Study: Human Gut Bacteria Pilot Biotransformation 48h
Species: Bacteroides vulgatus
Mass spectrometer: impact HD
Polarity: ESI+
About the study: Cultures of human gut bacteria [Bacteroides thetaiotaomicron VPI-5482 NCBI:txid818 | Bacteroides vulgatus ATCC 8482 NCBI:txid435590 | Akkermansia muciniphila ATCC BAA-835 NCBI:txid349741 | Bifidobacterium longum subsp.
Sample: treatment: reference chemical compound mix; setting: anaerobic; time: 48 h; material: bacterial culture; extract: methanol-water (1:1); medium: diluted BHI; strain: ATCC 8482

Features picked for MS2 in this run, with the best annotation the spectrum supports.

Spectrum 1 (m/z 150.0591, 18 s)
mz 61.013 intensity 8603,
mz 72.004 intensity 1304,
mz 74.025 intensity 4814 "C2H4NO2+ (C3H8S lost)",
mz 84.045 intensity 9999 "C4H6NO+ (CH6OS lost)",
mz 85.031 intensity 1018,
mz 85.049 intensity 684,
mz 87.027 intensity 4453 "C4H7S+ (CH5NO2 lost)",
mz 102.056 intensity 3408 "C4H8NO2+ (CH4S lost)",
mz 104.054 intensity 2688 "C4H10NS+ (CH2O2 lost)",
mz 133.034 intensity 3418
Annotation: Composition C5H12NO2S+; not identified further. Class: Carboxylic acids and derivatives. Estimated probability 1.00.

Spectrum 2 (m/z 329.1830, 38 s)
mz 72.082 intensity 1671 "C4H10N+",
mz 116.071 intensity 3676 "C5H10NO2+",
mz 120.081 intensity 4257 "C8H10N+",
mz 127.087 intensity 5405 "C6H11N2O+",
mz 132.081 intensity 3366 "C9H10N+ (C5H15N3O5 lost)",
mz 141.103 intensity 8236 "C7H13N2O+ (C7H12N2O4 lost)",
mz 169.098 intensity 5288 "C8H13N2O2+ (C6H12N2O3 lost)",
mz 186.125 intensity 9999 "C8H16N3O2+ (C6H9NO3 lost)",
mz 264.124 intensity 5351,
mz 292.118 intensity 4013
Annotation: Likely formula C14H24N4O5 ([M+H]+, ion C14H25N4O5+). Estimated probability 1.00.
Candidates for C14H24N4O5 [M+H]+, with the chance of each: Asn-Val-Pro, CC(C)C(NC(=O)C(N)CC(N)=O)C(=O)N1CCCC1C(=O)O (48%) | other (52%)

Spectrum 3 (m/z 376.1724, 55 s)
mz 84.046 intensity 3137,
mz 86.098 intensity 5029,
mz 102.056 intensity 4475 "C4H8NO2+",
mz 132.101 intensity 4970,
mz 155.081 intensity 2285,
mz 181.062 intensity 9999 "C8H9N2O3+ (C7H17NO5 lost)",
mz 199.073 intensity 4982 "C8H11N2O4+ (C7H15NO4 lost)",
mz 201.124 intensity 6918 "C9H17N2O3+ (C6H9NO5 lost)",
mz 216.125 intensity 2488 "C10H18NO4+ (C5H8N2O4 lost)",
mz 217.083 intensity 3698 "C8H13N2O5+ (C7H13NO3 lost)"
Annotation: Likely formula C15H25N3O8 ([M+H]+, ion C15H26N3O8+). Estimated probability 0.95.
Candidates for C15H25N3O8 [M+H]+, with the chance of each: Glu-Asp-Leu, CC(C)CC(NC(=O)C(CC(=O)O)NC(=O)C(N)CCC(=O)O)C(=O)O (18%) | Glu-Asp-Ile, CCC(C)C(NC(=O)C(CC(=O)O)NC(=O)C(N)CCC(=O)O)C(=O)O (8%) | other (74%)

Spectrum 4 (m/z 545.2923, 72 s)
mz 119.082 intensity 2512 "C4H11N2O2+",
mz 155.083 intensity 1297 "C7H11N2O2+",
mz 171.079 intensity 1932,
mz 213.089 intensity 1372,
mz 215.140 intensity 9999 "C10H19N2O3+",
mz 229.156 intensity 1633 "C11H21N2O3+",
mz 230.114 intensity 9242 "C9H16N3O4+",
mz 231.118 intensity 1376,
mz 316.184 intensity 1723 "C9H26N5O7+",
mz 331.163 intensity 2362 "C13H23N4O6+"
Annotation: Likely formula C23H40N6O9 ([M+H]+, ion C23H41N6O9+). Class: Carboxylic acids and derivatives. Estimated probability 0.94.
Candidates for C23H40N6O9 [M+H]+, with the chance of each: CC(C)C(NC(=O)C1CCCN1C(=O)C(NC(=O)C(CCC(N)=O)NC(=O)C(N)C(C)O)C(C)O)C(=O)O (in silico) (22%) | other (78%)

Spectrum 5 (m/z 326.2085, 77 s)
mz 70.066 intensity 3930 "C4H8N+",
mz 86.096 intensity 2490 "C5H12N+",
mz 116.074 intensity 2934,
mz 129.103 intensity 1670 "C6H13N2O+ (C10H15NO3 lost)",
mz 141.105 intensity 1433,
mz 168.918 intensity 1831,
mz 183.149 intensity 1372 "C10H19N2O+ (C6H9NO3 lost)",
mz 186.126 intensity 1732,
mz 186.931 intensity 1938,
mz 213.125 intensity 9999 "C10H17N2O3+ (C6H11NO lost)"
Annotation: Likely formula C16H27N3O4 ([M+H]+, ion C16H28N3O4+). Class: Polypeptides. Estimated probability 0.97.
Candidates for C16H27N3O4 [M+H]+, with the chance of each: Leu-Pro-Pro, CC(C)CC(N)C(=O)N1CCCC1C(=O)N1CCCC1C(=O)O (49%) | Ile-Pro-Pro, CCC(C)C(N)C(=O)N1CCCC1C(=O)N1CCCC1C(=O)O (32%) | other (19%)

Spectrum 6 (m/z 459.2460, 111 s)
mz 70.066 intensity 1466 "C4H8N+",
mz 86.097 intensity 880 "C5H12N+",
mz 102.057 intensity 546,
mz 170.119 intensity 507 "C9H16NO2+",
mz 197.128 intensity 698,
mz 199.108 intensity 562,
mz 215.140 intensity 3840 "C10H19N2O3+",
mz 216.143 intensity 475,
mz 217.119 intensity 9999 "C9H17N2O4+",
mz 218.121 intensity 1115
Annotation: Composition C20H35N4O8+; not identified further. Class: Polypeptides. Estimated probability 0.93.

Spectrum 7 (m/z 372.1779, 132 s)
mz 84.046 intensity 6601 "C4H6NO+",
mz 84.082 intensity 1306 "C5H10N+",
mz 86.097 intensity 8559 "C5H12N+",
mz 102.055 intensity 2336 "C4H8NO2+",
mz 129.066 intensity 1071 "C5H9N2O2+",
mz 129.103 intensity 2597 "C6H13N2O+",
mz 130.050 intensity 5869 "C5H8NO3+",
mz 141.066 intensity 1238 "C6H9N2O2+",
mz 148.061 intensity 8705 "C5H10NO4+",
mz 197.129 intensity 9999 "C10H17N2O2+ (C6H9NO5 lost)"
Annotation: Likely formula C16H25N3O7 ([M+H]+, ion C16H26N3O7+). Class: Polypeptides. Estimated probability 0.91.
Candidates, with the chance of each: CC(C)CC(NC(=O)C1CCC(=O)N1)C(=O)NC(CCC(=O)O)C(=O)O as [M+H]+ (in silico) (15%) | Glu-Leu-Glu, CC(C)CC(NC(=O)C(N)CCC(=O)O)C(=O)NC(CCC(=O)O)C(=O)O as [M+H-H2O]+ (10%) | other (75%)

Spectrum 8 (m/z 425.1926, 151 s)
mz 116.072 intensity 1366 "C5H10NO2+",
mz 120.081 intensity 1847 "C8H10N+",
mz 198.092 intensity 1682 "C13H12NO+",
mz 246.113 intensity 1909 "C14H16NO3+ (C6H13NO5 lost)",
mz 264.124 intensity 9999 "C14H18NO4+ (C6H11NO4 lost)",
mz 265.128 intensity 1604,
mz 289.156 intensity 1445 "C16H21N2O3+ (C4H8O5 lost)",
mz 341.151 intensity 5576 "C19H21N2O4+ (CH8O4 lost)",
mz 342.154 intensity 1038,
mz 389.173 intensity 4892 "C20H25N2O6+ (2 H2O lost)"
Annotation: Likely formula C20H28N2O8 ([M+H]+, ion C20H29N2O8+). Class: Carboxylic acids and derivatives. Estimated probability 0.99.
Candidates for C20H28N2O8 [M+H]+, with the chance of each: O=C(CNC(Cc1ccccc1)C(=O)N1CCCC1C(=O)O)C(O)C(O)C(O)CO (in silico) (19%) | O=C(O)C1CCCN1C(=O)C(Cc1ccccc1)NCC1(O)OC(CO)C(O)C1O (in silico) (4%) | other (77%)

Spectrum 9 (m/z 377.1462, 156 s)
mz 120.081 intensity 653,
mz 129.103 intensity 375,
mz 136.076 intensity 421,
mz 172.088 intensity 1772 "C10H10N3+",
mz 200.083 intensity 531 "C11H10N3O+ (C6H11NO5 lost)",
mz 216.078 intensity 1228,
mz 243.088 intensity 9999,
mz 244.091 intensity 1334,
mz 359.136 intensity 455 "C17H19N4O5+ (H2O lost)",
mz 377.147 intensity 3420 "C17H21N4O6+ precursor"
Annotation: C17H20N4O6, [M+H]+: Riboflavin or an isomer (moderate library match). Cc1cc2nc3c(O)nc(=O)nc-3n(CC(O)C(O)C(O)CO)c2cc1C. Class: Organoheterocyclic compounds / Pteridines and derivatives.

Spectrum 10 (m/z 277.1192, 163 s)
mz 84.045 intensity 1803 "C4H6NO+ (C10H11NO3 lost)",
mz 84.081 intensity 3193 "C5H10N+ (C9H7NO4 lost)",
mz 107.049 intensity 1648 "C7H7O+ (C7H10N2O3 lost)",
mz 110.073 intensity 1003,
mz 117.073 intensity 847,
mz 120.081 intensity 9999 "C8H10N+ (C6H7NO4 lost)",
mz 121.085 intensity 773,
mz 129.105 intensity 1709,
mz 136.076 intensity 2325 "C8H10NO+ (C6H7NO3 lost)",
mz 149.059 intensity 895
Annotation: Composition C14H17N2O4+; not identified further. Class: Carboxylic acids and derivatives. Estimated probability 0.92.
Candidates for C14H18N2O5 [M+H-H2O]+, with the chance of each: Glutamylphenylalanine, NC(CCC(=O)NC(Cc1ccccc1)C(=O)O)C(=O)O (28%) | other (72%)

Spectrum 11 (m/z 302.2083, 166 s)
mz 75.057 intensity 542,
mz 84.082 intensity 566 "C5H10N+",
mz 86.098 intensity 7040 "C5H12N+",
mz 116.071 intensity 619 "C5H10NO2+ (C9H18N2O2 lost)",
mz 129.102 intensity 687 "C6H13N2O+ (C8H15NO3 lost)",
mz 130.071 intensity 556,
mz 132.104 intensity 2749,
mz 143.119 intensity 9999 "C7H15N2O+ (C7H13NO3 lost)",
mz 144.122 intensity 571,
mz 200.004 intensity 691
Annotation: Likely formula C14H27N3O4 ([M+H]+, ion C14H28N3O4+). Estimated probability 0.95.
Candidates for C14H27N3O4 [M+H]+, with the chance of each: Gly-Ile-Ile, CCC(C)C(NC(=O)C(NC(=O)CN)C(C)CC)C(=O)O (17%) | Gly-Leu-Ile, CCC(C)C(NC(=O)C(CC(C)C)NC(=O)CN)C(=O)O (5%) | Gly-Ile-Leu, CCC(C)C(NC(=O)CN)C(=O)NC(CC(C)C)C(=O)O (4%) | other (74%)

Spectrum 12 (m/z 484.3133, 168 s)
mz 70.066 intensity 1644 "C4H8N+",
mz 86.098 intensity 2435,
mz 116.071 intensity 1640 "C5H10NO2+",
mz 120.082 intensity 2020 "C8H10N+",
mz 127.086 intensity 5214,
mz 155.082 intensity 8022 "C7H11N2O2+",
mz 185.165 intensity 2114 "C10H21N2O+",
mz 215.140 intensity 9999 "C10H19N2O3+",
mz 216.142 intensity 1600,
mz 272.162 intensity 3789 "C12H22N3O4+"
Annotation: Likely formula C23H41N5O6 ([M+H]+, ion C23H42N5O6+). Class: Polypeptides. Estimated probability 0.94.
Candidates for C23H41N5O6 [M+H]+, with the chance of each: CC(C)CC(NC(=O)C(N)C(C)C)C(=O)NCC(=O)N1CCCC1C(=O)NC(C(=O)O)C(C)C (47%) | CCC(C)C(NC(=O)C(N)C(C)C)C(=O)NCC(=O)N1CCCC1C(=O)NC(C(=O)O)C(C)C (in silico) (4%) | CCC(C)C(N)C(=O)NC(C(=O)NCC(=O)N1CCCC1C(=O)NC(C(=O)O)C(C)C)C(C)C (in silico) (4%) | other (45%)

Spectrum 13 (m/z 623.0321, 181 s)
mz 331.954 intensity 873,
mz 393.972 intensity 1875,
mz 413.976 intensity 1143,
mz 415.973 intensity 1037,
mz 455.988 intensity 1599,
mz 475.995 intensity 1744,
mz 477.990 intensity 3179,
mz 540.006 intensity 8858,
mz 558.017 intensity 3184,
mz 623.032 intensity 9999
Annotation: No annotation.

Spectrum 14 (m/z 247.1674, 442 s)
mz 80.950 intensity 548,
mz 107.061 intensity 1136 "C6H7N2+ (C6H12N4 lost)",
mz 107.968 intensity 1766,
mz 124.088 intensity 9999 "C6H10N3+ (C6H9N3 lost)",
mz 148.087 intensity 3901 "C8H10N3+ (C4H9N3 lost)"
Annotation: Composition C12H19N6+; not identified further. Estimated probability 1.00.
